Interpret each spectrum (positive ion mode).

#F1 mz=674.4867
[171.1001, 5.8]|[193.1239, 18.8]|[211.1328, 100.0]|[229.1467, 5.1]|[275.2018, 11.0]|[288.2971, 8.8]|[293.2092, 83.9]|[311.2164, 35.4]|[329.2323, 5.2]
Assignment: Ion formula C36H68NO10+; adduct and structure open. This ion alone may not settle the call. Retention 17.4 min.
Peak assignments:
- 193.1239 C12H17O2+
- 211.1328 C12H19O3+
- 275.2018 C18H27O2+
- 329.2323 C18H33O5+

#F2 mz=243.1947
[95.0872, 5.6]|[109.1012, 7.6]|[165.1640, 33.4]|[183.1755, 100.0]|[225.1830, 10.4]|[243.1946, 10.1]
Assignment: Likely formula C14H26O3 ([M+H]+, ion C14H27O3+). Retention 17.4 min.
Peak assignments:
- 109.1012 C8H13+ (loss of C6H14O3)
- 165.1640 C12H21+ (loss of C2H6O3)
- 183.1755 C12H23O+ (loss of C2H4O2)
- 243.1946 precursor

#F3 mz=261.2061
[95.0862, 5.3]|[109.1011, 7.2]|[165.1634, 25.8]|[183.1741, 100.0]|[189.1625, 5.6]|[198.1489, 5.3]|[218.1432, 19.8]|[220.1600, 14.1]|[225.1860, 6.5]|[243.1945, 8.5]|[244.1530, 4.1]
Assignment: Likely formula C14H28O4 ([M+H]+, ion C14H29O4+). Retention 17.4 min.
Peak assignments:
- 95.0862 C7H11+ (loss of C7H18O4)
- 109.1011 C8H13+ (loss of C6H16O4)
- 165.1634 C12H21+ (loss of C2H8O4)
- 183.1741 C12H23O+ (loss of C2H6O3)
- 225.1860 C14H25O2+ (loss of 2 H2O)
- 243.1945 C14H27O3+ (loss of H2O)

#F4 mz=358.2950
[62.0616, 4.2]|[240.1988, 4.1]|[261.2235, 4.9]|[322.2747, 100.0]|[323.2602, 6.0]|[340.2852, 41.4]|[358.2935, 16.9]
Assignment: Ion formula C20H40NO4+; adduct and structure open. Retention 17.5 min.
Peak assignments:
- 261.2235 C18H29O+ (loss of C2H11NO3)
- 322.2747 C20H36NO2+ (loss of 2 H2O)
- 323.2602 C20H35O3+ (loss of H2O + NH3)
- 340.2852 C20H38NO3+ (loss of H2O)
- 358.2935 precursor

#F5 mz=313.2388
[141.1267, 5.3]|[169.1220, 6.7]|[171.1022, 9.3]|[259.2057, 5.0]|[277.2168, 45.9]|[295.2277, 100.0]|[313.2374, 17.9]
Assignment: Level 3: related to FA 18:3;O, with +H2O (+18.0106 Da). That gives C18H33O4+. Probably water added: a hydrated form, or a less dehydrated ion of the same compound; the site is not known. Treat the relationship as a lead only. Retention 17.5 min.
Peak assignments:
- 169.1220 C10H17O2+ (loss of C8H16O2)
- 259.2057 C18H27O+ (loss of 3 H2O)
- 277.2168 C18H29O2+ (loss of 2 H2O)
- 295.2277 C18H31O3+ (loss of H2O)
- 313.2374 precursor

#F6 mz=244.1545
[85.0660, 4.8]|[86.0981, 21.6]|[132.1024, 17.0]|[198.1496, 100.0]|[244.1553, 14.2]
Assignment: Ion formula C12H22NO4+; adduct and structure open. Retention 17.7 min.
Peak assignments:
- 85.0660 C5H9O+ (loss of C7H13NO3)
- 132.1024 C6H14NO2+ (loss of C6H8O2)
- 198.1496 C11H20NO2+ (loss of CH2O2)
- 244.1553 precursor

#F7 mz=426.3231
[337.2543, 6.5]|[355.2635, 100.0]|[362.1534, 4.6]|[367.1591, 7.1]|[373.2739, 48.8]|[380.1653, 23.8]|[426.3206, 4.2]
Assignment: [M+NH4]+ of C24H40O5: cholic acid, CC(CCC(=O)O)C1CCC2C3C(O)CC4CC(O)CCC4(C)C3CC(O)C12C, or an isomer much like it. Retention 17.7 min.
Structure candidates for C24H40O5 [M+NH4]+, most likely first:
- cholic acid, CC(CCC(=O)O)C1CCC2C3C(O)CC4CC(O)CCC4(C)C3CC(O)C12C (31%)
- avicholic acid, CC(CCC(=O)O)C1C(O)CC2C3C(O)CC4CC(O)CCC4(C)C3CCC21C (4%)
- something else (65%)
Peak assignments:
- 337.2543 C24H33O+ (loss of H11NO4)
- 355.2635 C24H35O2+ (loss of H9NO3)
- 373.2739 C24H37O3+ (loss of 2 H2O + NH3)
- 426.3206 precursor

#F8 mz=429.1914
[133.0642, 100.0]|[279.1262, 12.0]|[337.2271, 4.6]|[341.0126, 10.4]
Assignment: Ion formula C24H29O7+; adduct and structure open. This ion alone may not settle the call. Retention 17.8 min.
Peak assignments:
- 133.0642 C9H9O+

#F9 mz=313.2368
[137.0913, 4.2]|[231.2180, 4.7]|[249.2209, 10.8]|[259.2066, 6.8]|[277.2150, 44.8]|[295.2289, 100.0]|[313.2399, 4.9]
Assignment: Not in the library, but it fragments like FA 18:3;O2 offset by +2.0157 = +H2. That gives C18H32O4 ([M+H]+). The formula is firmer than the structure. Retention 18.1 min.
Peak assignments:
- 249.2209 C17H29O+ (loss of CH2O2 + H2O)
- 259.2066 C18H27O+ (loss of 3 H2O)
- 277.2150 C18H29O2+ (loss of 2 H2O)
- 295.2289 C18H31O3+ (loss of H2O)
- 313.2399 precursor

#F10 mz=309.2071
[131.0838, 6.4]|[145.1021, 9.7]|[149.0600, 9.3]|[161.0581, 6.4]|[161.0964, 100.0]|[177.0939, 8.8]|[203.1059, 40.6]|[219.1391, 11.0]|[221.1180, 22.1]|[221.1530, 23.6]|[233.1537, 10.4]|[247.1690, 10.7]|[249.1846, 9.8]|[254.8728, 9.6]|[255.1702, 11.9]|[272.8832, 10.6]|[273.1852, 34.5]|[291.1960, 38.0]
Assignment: Ion formula C18H29O4+; adduct and structure open. Retention 18.3 min.
Peak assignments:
- 145.1021 C11H13+ (loss of C7H16O4)
- 149.0600 C9H9O2+ (loss of C9H20O2)
- 161.0964 C11H13O+ (loss of C7H16O3)
- 219.1391 C14H19O2+ (loss of C4H10O2)
- 221.1180 C13H17O3+ (loss of C5H12O)
- 221.1530 C14H21O2+ (loss of C4H8O2)
- 233.1537 C15H21O2+ (loss of C3H8O2)
- 247.1690 C16H23O2+ (loss of C2H6O2)
- 249.1846 C16H25O2+ (loss of C2H4O2)
- 273.1852 C18H25O2+ (loss of 2 H2O)
- 291.1960 C18H27O3+ (loss of H2O)

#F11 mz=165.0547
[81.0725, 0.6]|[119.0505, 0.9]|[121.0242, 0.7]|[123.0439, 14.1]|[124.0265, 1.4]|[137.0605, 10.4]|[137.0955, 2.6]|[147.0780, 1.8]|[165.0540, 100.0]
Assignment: Ion formula C9H9O3+; adduct and structure open. Retention 18.3 min.
Peak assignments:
- 119.0505 C8H7O+ (loss of CH2O2)
- 123.0439 C7H7O2+ (loss of C2H2O)
- 137.0605 C8H9O2+ (loss of CO)
- 165.0540 precursor

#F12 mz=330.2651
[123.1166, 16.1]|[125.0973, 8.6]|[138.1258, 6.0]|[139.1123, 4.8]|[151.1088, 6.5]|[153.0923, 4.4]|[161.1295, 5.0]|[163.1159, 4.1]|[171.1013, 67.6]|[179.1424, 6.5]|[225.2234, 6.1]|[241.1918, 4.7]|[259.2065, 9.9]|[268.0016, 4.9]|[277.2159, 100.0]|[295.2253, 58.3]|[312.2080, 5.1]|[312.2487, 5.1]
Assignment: Likely formula C18H32O4 ([M+NH4]+, ion C18H36NO4+). Retention 18.9 min.
Peak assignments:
- 123.1166 C9H15+
- 125.0973 C8H13O+
- 139.1123 C9H15O+ (loss of C9H21NO3)
- 153.0923 C9H13O2+ (loss of C9H23NO2)
- 171.1013 C9H15O3+ (loss of C9H21NO)
- 179.1424 C12H19O+ (loss of C6H17NO3)
- 225.2234 C15H29O+ (loss of C3H7NO3)
- 259.2065 C18H27O+ (loss of H9NO3)
- 277.2159 C18H29O2+ (loss of 2 H2O + NH3)
- 295.2253 C18H31O3+ (loss of H2O + NH3)

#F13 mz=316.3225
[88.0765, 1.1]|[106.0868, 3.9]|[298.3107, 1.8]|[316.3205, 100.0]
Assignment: Ion formula C19H42NO2+; adduct and structure open. Retention 18.9 min.
Peak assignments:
- 298.3107 C19H40NO+ (loss of H2O)
- 316.3205 precursor

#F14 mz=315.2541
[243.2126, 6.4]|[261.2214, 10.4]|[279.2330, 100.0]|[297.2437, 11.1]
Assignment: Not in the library, but it fragments like FA 18:2;O offset by +18.0106 = +H2O. Ion formula C18H35O4+. Probably water added: a hydrated form, or a less dehydrated ion of the same compound; the site is not known. The scaffold is a hypothesis. Retention 19.1 min.
Peak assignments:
- 243.2126 C18H27+ (loss of H8O4)
- 261.2214 C18H29O+ (loss of 3 H2O)
- 279.2330 C18H31O2+ (loss of 2 H2O)
- 297.2437 C18H33O3+ (loss of H2O)

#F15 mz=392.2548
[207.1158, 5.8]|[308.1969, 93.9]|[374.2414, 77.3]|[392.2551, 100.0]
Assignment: Likely formula C21H33N3O4 ([M+H]+, ion C21H34N3O4+). Retention 20.3 min.
Structure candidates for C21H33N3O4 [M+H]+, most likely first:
- CC(C)(C)C(=O)Nc1cc(NC(=O)C(C)(C)C)c(O)c(NC(=O)C(C)(C)C)c1 (in silico) (4%)
- CC(C)CC(=O)Nc1cc(NC(=O)CC(C)C)c(O)c(NC(=O)CC(C)C)c1 (in silico) (4%)
- CCCCC(=O)Nc1cc(NC(=O)CCCC)c(O)c(NC(=O)CCCC)c1 (in silico) (3%)
- something else (89%)
Peak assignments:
- 207.1158 C16H15+ (loss of C5H19N3O4)
- 308.1969 C16H26N3O3+ (loss of C5H8O)
- 392.2551 precursor

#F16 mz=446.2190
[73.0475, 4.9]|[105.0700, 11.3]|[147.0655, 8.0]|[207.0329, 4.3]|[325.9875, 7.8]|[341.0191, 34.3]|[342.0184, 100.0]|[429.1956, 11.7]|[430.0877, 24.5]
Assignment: No confident match or formula. Retention 20.5 min.

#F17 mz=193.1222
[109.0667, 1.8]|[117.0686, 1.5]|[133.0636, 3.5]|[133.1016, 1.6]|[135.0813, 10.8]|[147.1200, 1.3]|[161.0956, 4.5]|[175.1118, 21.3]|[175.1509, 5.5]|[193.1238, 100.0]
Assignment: Ion formula C12H17O2+; adduct and structure open. Retention 20.8 min.
Peak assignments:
- 133.1016 C10H13+ (loss of C2H4O2)
- 135.0813 C9H11O+ (loss of C3H6O)
- 161.0956 C11H13O+ (loss of CH4O)
- 175.1118 C12H15O+ (loss of H2O)
- 193.1238 precursor

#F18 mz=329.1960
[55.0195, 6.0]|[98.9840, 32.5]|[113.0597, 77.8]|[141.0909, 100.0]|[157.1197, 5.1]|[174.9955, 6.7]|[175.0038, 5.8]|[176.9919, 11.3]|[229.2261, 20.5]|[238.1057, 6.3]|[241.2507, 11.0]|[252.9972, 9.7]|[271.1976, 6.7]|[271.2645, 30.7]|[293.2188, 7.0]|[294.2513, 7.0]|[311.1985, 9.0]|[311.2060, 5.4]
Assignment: Ion formula C17H29O6+; adduct and structure open. This ion alone may not settle the call. Retention 20.9 min.
Peak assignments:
- 113.0597 C6H9O2+
- 141.0909 C8H13O2+ (loss of C9H16O4)

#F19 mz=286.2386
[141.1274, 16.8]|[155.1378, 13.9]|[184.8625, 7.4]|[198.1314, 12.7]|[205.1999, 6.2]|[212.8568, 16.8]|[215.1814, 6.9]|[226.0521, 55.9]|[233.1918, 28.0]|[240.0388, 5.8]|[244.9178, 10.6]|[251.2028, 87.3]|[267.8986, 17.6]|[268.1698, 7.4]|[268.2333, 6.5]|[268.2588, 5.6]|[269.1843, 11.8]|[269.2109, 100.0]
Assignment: Ion formula C16H32NO3+; adduct and structure open. Retention 21.2 min.
Peak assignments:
- 141.1274 C9H17O+ (loss of C7H15NO2)
- 215.1814 C16H23+ (loss of H9NO3)
- 233.1918 C16H25O+ (loss of 2 H2O + NH3)
- 251.2028 C16H27O2+ (loss of H2O + NH3)
- 269.2109 C16H29O3+ (loss of NH3)

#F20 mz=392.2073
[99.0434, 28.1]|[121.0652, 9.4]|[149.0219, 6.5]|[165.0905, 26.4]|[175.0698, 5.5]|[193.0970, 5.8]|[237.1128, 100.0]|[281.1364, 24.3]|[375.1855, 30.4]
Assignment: Likely formula C21H26O6 ([M+NH4]+, ion C21H30NO6+). Retention 21.5 min.
Structure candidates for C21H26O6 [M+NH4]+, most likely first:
- O=C(CCOCCOc1ccccc1)OCCOCCOc1ccccc1 (in silico) (15%)
- something else (85%)
Peak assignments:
- 99.0434 C5H7O2+
- 121.0652 C8H9O+
- 165.0905 C10H13O2+
- 237.1128 C13H17O4+ (loss of C8H13NO2)

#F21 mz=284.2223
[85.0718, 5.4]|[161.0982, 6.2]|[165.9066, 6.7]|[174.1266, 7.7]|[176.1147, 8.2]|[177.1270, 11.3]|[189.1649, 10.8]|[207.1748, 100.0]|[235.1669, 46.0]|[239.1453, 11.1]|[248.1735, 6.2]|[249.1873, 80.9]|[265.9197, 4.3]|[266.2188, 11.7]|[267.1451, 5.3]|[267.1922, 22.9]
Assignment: Ion formula C16H30NO3+; adduct and structure open. Retention 21.5 min.
Peak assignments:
- 189.1649 C14H21+ (loss of C2H9NO3)
- 207.1748 C14H23O+ (loss of C2H7NO2)
- 249.1873 C16H25O2+ (loss of H2O + NH3)

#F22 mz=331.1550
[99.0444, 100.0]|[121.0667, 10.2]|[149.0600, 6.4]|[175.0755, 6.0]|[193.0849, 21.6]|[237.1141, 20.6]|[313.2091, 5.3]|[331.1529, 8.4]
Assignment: Likely formula C19H22O5 ([M+H]+, ion C19H23O5+). Retention 21.5 min.
Structure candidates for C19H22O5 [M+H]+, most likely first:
- O=C(CCOCCOc1ccccc1)OCCOc1ccccc1 (in silico) (21%)
- something else (79%)
Peak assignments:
- 99.0444 C5H7O2+
- 149.0600 C9H9O2+ (loss of C10H14O3)
- 175.0755 C11H11O2+ (loss of C8H12O3)
- 237.1141 C13H17O4+ (loss of C6H6O)
- 331.1529 precursor

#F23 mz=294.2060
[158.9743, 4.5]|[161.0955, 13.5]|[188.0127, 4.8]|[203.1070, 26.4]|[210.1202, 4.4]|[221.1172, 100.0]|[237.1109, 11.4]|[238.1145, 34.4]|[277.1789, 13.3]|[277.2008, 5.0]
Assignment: Ion formula C17H28NO3+; adduct and structure open. Retention 21.7 min.
Peak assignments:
- 161.0955 C11H13O+ (loss of C6H15NO2)
- 221.1172 C13H17O3+ (loss of C4H11N)
- 277.1789 C17H25O3+ (loss of NH3)

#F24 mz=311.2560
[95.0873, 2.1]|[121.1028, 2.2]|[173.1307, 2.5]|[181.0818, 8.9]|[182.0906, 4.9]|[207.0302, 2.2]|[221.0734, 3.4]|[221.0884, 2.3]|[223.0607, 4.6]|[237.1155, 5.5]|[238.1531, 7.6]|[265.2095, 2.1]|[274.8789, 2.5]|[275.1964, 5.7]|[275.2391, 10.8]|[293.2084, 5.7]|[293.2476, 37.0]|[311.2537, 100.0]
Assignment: No annotation. Retention 22.6 min.

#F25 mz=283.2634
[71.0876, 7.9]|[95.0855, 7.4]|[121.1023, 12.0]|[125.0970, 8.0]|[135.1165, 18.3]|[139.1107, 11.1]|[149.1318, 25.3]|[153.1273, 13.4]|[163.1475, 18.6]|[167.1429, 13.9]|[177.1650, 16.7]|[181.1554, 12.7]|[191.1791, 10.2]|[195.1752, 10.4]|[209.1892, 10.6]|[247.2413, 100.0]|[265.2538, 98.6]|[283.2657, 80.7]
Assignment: Ion formula C18H35O2+; adduct and structure open. Class: Fatty Acyls. Retention 24.7 min.
Peak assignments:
- 95.0855 C7H11+ (loss of C11H24O2)
- 121.1023 C9H13+ (loss of C9H22O2)
- 125.0970 C8H13O+ (loss of C10H22O)
- 135.1165 C10H15+ (loss of C8H20O2)
- 149.1318 C11H17+ (loss of C7H18O2)
- 153.1273 C10H17O+ (loss of C8H18O)
- 167.1429 C11H19O+ (loss of C7H16O)
- 195.1752 C13H23O+ (loss of C5H12O)
- 209.1892 C14H25O+ (loss of C4H10O)
- 247.2413 C18H31+ (loss of 2 H2O)
- 265.2538 C18H33O+ (loss of H2O)
- 283.2657 precursor

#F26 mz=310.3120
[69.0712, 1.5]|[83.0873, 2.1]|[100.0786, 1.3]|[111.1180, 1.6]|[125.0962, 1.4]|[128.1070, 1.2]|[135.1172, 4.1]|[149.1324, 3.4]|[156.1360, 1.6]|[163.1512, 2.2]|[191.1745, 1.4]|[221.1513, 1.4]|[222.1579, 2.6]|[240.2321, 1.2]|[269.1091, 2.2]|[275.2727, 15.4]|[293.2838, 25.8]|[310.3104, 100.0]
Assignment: Ion formula C20H40NO+; adduct and structure open. Retention 24.7 min.
Peak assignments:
- 69.0712 C5H9+
- 111.1180 C8H15+ (loss of C12H25NO)
- 125.0962 C8H13O+ (loss of C12H27N)
- 128.1070 C7H14NO+ (loss of C13H26)
- 135.1172 C10H15+ (loss of C10H25NO)
- 149.1324 C11H17+ (loss of C9H23NO)
- 240.2321 C15H30NO+ (loss of C5H10)
- 275.2727 C20H35+ (loss of H2O + NH3)
- 293.2838 C20H37O+ (loss of NH3)
- 310.3104 precursor

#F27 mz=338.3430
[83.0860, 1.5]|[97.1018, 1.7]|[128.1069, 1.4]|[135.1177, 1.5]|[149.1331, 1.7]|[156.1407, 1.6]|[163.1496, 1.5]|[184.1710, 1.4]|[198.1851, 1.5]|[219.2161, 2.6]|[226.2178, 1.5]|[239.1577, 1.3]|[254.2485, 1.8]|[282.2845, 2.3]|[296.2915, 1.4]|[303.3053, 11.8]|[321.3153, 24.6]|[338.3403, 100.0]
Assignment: Ion formula C22H44NO+; adduct and structure open. Retention 25.6 min.
Peak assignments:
- 83.0860 C6H11+
- 97.1018 C7H13+
- 128.1069 C7H14NO+
- 135.1177 C10H15+
- 149.1331 C11H17+ (loss of C11H27NO)
- 163.1496 C12H19+ (loss of C10H25NO)
- 184.1710 C11H22NO+ (loss of C11H22)
- 198.1851 C12H24NO+ (loss of C10H20)
- 226.2178 C14H28NO+ (loss of C8H16)
- 254.2485 C16H32NO+ (loss of C6H12)
- 303.3053 C22H39+ (loss of H2O + NH3)
- 321.3153 C22H41O+ (loss of NH3)
- 338.3403 precursor

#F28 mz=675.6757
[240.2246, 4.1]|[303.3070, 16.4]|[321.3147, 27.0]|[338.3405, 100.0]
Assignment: Ion formula C44H87N2O2+; adduct and structure open. Retention 25.8 min.
Peak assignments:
- 303.3070 C22H39+
- 321.3147 C22H41O+
- 338.3405 C22H44NO+

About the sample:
Sample origin: Aspergillus sydowii
Mass spectrometer: TripleTOF 5600
Sample metadata: material: culture supernatant; treatment: 5.13 M NaCl; method: TripleTOF 5600+ positive, Phenyl-Hexyl nanoLC; time: 4 days; strain: EXF-12860
Project: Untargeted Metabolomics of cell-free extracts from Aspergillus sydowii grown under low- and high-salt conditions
